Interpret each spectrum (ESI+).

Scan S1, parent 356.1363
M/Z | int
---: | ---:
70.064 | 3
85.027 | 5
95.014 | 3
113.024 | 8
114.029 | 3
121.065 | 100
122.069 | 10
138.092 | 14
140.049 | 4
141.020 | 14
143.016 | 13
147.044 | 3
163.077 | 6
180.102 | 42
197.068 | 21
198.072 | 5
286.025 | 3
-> C16H22NO8+; most likely C16H21NO8 as [M+H]+. No structure assigned. Elutes at 0.9 min.
Structure candidates for C16H21NO8 [M+H]+, most likely first: CC(=O)NCCc1ccc(OC2OC(C(=O)O)C(O)C(O)C2O)cc1 (in silico) 0.21; other 0.79
Assigned peaks: 197.068 = C9H11NO4+•; 180.102 = C10H14NO2+; 163.077 = C10H11O2+; 138.092 = C8H12NO+; 121.065 = C8H9O+; 113.024 = C5H5O3+

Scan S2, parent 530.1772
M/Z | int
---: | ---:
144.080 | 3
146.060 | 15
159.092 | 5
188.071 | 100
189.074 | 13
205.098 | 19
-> Unknown. Elutes at 1.0 min.

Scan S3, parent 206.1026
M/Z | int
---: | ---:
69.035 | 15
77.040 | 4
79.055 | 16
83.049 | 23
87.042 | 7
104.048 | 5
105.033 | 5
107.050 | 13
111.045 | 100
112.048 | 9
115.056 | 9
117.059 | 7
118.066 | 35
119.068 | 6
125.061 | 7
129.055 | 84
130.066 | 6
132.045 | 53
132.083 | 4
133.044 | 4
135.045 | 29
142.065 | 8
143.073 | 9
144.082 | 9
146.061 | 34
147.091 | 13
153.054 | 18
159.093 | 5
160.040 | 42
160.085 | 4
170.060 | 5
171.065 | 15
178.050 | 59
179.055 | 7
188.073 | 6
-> C8H16NO5+; most likely C8H12O5 as [M+NH4]+. No structure assigned. Elutes at 1.1 min.
Structure candidates for C8H12O5 [M+NH4]+, most likely first: 2-[(2S,5R)-5-(carboxymethyl)oxolan-2-yl]acetic acid, O=C(O)CC1CCC(CC(=O)O)O1 0.14; other 0.86
Assigned peaks: 171.065 = C8H11O4+ (loss of H2O + NH3); 153.054 = C8H9O3+ (loss of 2 H2O + NH3); 135.045 = C8H7O2+ (loss of H9NO3); 129.055 = C6H9O3+ (loss of C2H7NO2); 125.061 = C7H9O2+ (loss of CH7NO3); 111.045 = C6H7O2+ (loss of C2H9NO3); 107.050 = C7H7O+ (loss of CH9NO4); 105.033 = C7H5O+; 83.049 = C5H7O+; 79.055 = C6H7+

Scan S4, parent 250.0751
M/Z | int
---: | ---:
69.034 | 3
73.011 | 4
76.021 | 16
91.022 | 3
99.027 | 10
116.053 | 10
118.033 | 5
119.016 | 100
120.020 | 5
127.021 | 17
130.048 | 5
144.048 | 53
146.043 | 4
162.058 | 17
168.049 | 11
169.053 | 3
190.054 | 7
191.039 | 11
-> C9H16NO5S+; most likely C9H15NO5S as [M+H]+. No structure assigned. Likely class: Carboxylic acids and derivatives. Elutes at 1.3 min.
Structure candidates for C9H15NO5S [M+H]+, most likely first: CC(=O)NC(CSCC(C)C(=O)O)C(=O)O 0.26; 2-(2-acetamido-2-carboxyethyl)sulfanylbutanoic acid, CCC(SCC(NC(C)=O)C(=O)O)C(=O)O 0.03; CC(=O)NC(CSCCCC(=O)O)C(=O)O (in silico) 0.03; other 0.68
Assigned peaks: 190.054 = C7H12NO3S+ (loss of C2H4O2); 168.049 = C8H10NOS+ (loss of CH6O4); 162.058 = C6H12NO2S+ (loss of C3H4O3); 144.048 = C6H10NOS+; 127.021 = C6H7OS+; 119.016 = C4H7O2S+; 118.033 = C4H8NOS+; 116.053 = C5H10NS+; 99.027 = C5H7S+; 76.021 = C2H6NS+

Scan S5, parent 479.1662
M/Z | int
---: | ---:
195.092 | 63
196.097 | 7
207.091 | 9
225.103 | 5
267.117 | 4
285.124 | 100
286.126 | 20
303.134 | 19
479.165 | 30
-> C22H27N2O10+; most likely C22H26N2O10 as [M+H]+. No structure assigned. Elutes at 1.4 min.
Structure candidates for C22H26N2O10 [M+H]+, most likely first: O=C(O)C1OC(OC(CC(O)C(O)CO)c2nccc3c2[nH]c2ccccc23)C(O)C(O)C1O (in silico) 0.14; O=C(O)C1OC(OC(CC(O)c2nccc3c2[nH]c2ccccc23)C(O)CO)C(O)C(O)C1O (in silico) 0.06; other 0.80
Assigned peaks: 479.165 = precursor; 303.134 = C16H19N2O4+; 285.124 = C16H17N2O3+; 267.117 = C21H15+; 225.103 = C14H13N2O+; 195.092 = C13H11N2+

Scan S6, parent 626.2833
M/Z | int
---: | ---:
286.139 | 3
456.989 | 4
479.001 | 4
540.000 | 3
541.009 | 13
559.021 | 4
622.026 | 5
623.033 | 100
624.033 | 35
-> Unassigned. Elutes at 1.4 min.

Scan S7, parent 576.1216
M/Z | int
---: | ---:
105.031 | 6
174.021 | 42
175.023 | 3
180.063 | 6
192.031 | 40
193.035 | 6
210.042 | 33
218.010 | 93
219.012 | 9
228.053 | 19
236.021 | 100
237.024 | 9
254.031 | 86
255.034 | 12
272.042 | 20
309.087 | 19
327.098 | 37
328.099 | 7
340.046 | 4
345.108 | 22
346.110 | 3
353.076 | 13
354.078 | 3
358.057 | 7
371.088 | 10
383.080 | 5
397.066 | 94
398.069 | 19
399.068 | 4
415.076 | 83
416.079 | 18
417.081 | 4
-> Not annotated. Elutes at 1.6 min.

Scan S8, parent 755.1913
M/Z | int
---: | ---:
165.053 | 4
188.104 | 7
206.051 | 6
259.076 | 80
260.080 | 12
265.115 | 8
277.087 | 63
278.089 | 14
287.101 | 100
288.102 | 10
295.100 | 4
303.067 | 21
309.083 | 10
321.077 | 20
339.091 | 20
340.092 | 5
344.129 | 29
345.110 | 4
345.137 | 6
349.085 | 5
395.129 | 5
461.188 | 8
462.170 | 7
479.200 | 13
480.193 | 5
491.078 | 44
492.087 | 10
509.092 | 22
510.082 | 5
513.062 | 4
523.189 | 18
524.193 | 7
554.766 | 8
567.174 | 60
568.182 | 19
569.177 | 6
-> Unassigned. Elutes at 2.1 min.

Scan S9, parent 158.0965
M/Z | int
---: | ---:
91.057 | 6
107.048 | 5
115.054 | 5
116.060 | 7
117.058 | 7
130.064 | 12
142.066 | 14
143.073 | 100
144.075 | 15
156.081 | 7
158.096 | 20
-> Composition C11H12N+; not identified further. Possibly formed in the source. Elutes at 2.1 min.
Assigned peaks: 158.096 = precursor; 143.073 = C10H9N+•; 142.066 = C10H8N+ (loss of CH4); 115.054 = C9H7+ (loss of C2H5N)

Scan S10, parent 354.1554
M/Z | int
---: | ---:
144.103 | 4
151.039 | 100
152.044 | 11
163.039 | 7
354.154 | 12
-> Composition C17H24NO7+; not identified further. Elutes at 2.2 min.
Assigned peaks: 354.154 = precursor; 163.039 = C9H7O3+; 151.039 = C8H7O3+; 144.103 = C7H14NO2+

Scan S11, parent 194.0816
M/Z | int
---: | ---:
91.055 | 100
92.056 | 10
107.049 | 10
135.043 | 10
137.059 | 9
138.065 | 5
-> Composition C10H12NO3+; not identified further. Elutes at 2.3 min.
Assigned peaks: 107.049 = C7H7O+ (loss of C3H5NO2); 91.055 = C7H7+

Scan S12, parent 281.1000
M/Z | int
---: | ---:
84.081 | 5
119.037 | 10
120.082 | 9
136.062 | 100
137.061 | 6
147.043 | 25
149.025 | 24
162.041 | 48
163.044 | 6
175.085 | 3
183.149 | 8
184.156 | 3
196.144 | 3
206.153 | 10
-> C10H13N6O4+; most likely C10H12N6O4 as [M+H]+. No structure assigned. Elutes at 2.3 min.
Assigned peaks: 162.041 = C6H4N5O+; 136.062 = C5H6N5+; 119.037 = C7H5NO+•; 84.081 = C5H10N+

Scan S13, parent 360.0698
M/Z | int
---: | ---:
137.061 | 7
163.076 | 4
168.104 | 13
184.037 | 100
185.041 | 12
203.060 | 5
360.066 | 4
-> C15H15NNaO8+; most likely C15H15NO8 as [M+Na]+. No structure assigned. Likely class: Organooxygen compounds. This ion alone may not settle the call. Elutes at 2.4 min.
Assigned peaks: 360.066 = precursor; 184.037 = C9H7NNaO2+; 137.061 = C8H9O2+

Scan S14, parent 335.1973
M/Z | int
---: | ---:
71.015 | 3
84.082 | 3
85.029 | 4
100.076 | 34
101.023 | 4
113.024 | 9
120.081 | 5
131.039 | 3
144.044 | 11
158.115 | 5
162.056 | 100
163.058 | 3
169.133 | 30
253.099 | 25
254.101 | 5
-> Composition C18H27N2O4+; not identified further. Elutes at 2.5 min.
Assigned peaks: 169.133 = C9H17N2O+; 162.056 = C9H8NO2+; 144.044 = C9H6NO+; 120.081 = C8H10N+; 113.024 = C5H5O3+; 101.023 = C4H5O3+; 100.076 = C5H10NO+

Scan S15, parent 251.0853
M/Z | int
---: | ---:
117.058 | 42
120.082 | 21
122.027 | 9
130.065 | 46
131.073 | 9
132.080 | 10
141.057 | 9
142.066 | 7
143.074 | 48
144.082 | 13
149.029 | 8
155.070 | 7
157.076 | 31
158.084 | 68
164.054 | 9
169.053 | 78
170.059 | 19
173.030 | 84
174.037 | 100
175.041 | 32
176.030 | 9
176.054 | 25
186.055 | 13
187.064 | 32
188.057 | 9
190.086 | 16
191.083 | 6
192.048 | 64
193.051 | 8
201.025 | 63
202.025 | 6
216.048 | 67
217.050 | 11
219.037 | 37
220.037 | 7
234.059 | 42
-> Best formula C12H14N2O2S as [M+H]+; not identified further. Elutes at 2.6 min.
Assigned peaks: 234.059 = C12H12NO2S+ (loss of NH3); 216.048 = C12H10NOS+ (loss of H2O + NH3); 201.025 = C11H7NOS+•; 192.048 = C10H10NOS+ (loss of C2H5NO); 191.083 = C10H11N2O2+ (loss of C2H4S); 190.086 = C11H12NO2+ (loss of CH3NS); 187.064 = C11H9NO2+•; 186.055 = C11H8NO2+ (loss of CH7NS); 176.054 = C10H10NS+ (loss of C2H5NO2); 174.037 = C10H8NS+ (loss of C2H7NO2); 173.030 = C10H7NS+•; 169.053 = C11H7NO+•; 164.054 = C9H10NS+ (loss of C3H5NO2); 158.084 = C10H10N2+•; 157.076 = C10H9N2+ (loss of C2H6O2S); 144.082 = C10H10N+; 143.074 = C10H9N+•; 142.066 = C10H8N+; 130.065 = C9H8N+; 122.027 = C3H8NO2S+; 120.082 = C8H10N+; 117.058 = C8H7N+•

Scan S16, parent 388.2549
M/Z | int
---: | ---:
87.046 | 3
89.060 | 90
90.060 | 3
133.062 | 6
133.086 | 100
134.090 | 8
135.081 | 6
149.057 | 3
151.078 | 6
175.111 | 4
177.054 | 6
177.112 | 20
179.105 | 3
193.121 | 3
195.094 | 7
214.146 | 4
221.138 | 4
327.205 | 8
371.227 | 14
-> Octaethylene glycol, OCCOCCOCCOCCOCCOCCOCCOCCO; C16H34O9, [M+NH4]+. No standard was run. Likely class: Organooxygen compounds. Elutes at 2.9 min.
Structure candidates for C16H34O9 [M+NH4]+, most likely first: Octaethylene glycol, OCCOCCOCCOCCOCCOCCOCCOCCO 0.90; other 0.10
Assigned peaks: 177.112 = C8H17O4+ from *CCOCCOCCOCCO; 175.111 = C12H15O+; 135.081 = C9H11O+; 133.086 = C6H13O3+ from *CCOCCOCCO; 89.060 = C4H9O2+ from *CCOCCO

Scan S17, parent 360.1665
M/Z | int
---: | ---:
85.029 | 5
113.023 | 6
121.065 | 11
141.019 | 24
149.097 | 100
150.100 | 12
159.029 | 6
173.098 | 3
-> C16H26NO8+; most likely C16H22O8 as [M+NH4]+. No structure assigned. Elutes at 3.1 min.
Assigned peaks: 159.029 = C6H7O5+; 149.097 = C10H13O+; 141.019 = C6H5O4+; 121.065 = C8H9O+; 113.023 = C5H5O3+; 85.029 = C4H5O2+

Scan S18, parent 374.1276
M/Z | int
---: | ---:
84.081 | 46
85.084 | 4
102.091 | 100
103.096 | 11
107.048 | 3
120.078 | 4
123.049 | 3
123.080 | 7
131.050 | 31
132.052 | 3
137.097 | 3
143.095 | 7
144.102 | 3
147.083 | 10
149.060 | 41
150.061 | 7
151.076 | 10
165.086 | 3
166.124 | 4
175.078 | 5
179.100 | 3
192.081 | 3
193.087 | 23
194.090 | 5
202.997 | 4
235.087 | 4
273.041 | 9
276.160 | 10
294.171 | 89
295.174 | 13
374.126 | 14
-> C16H24NO7S+; most likely C16H23NO7S as [M+H]+. No structure assigned. Elutes at 3.1 min.
Structure candidates for C16H23NO7S [M+H]+, most likely first: O=C(CCCCc1ccc(O)c(OS(=O)(=O)O)c1)N1CCC(O)CC1 0.46; O=C(CCCCc1ccc(O)c(OS(=O)(=O)O)c1)N1CCCC(O)C1 (in silico) 0.03; other 0.51
Assigned peaks: 374.126 = precursor; 294.171 = C16H24NO4+ (loss of SO3); 276.160 = C16H22NO3+ (loss of H2O4S); 193.087 = C11H13O3+; 175.078 = C8H15O2S+; 166.124 = C10H16NO+; 151.076 = C9H11O2+; 149.060 = C9H9O2+; 131.050 = C9H7O+; 123.080 = C8H11O+; 102.091 = C5H12NO+; 84.081 = C5H10N+

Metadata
Species: Homo sapiens
MS platform: maXis
Sample: treatment: after probiotic supplement; clinical group: pregnant; method: C18 RP-UHPLC, positive, Bruker maXis Impact; material: urine
Data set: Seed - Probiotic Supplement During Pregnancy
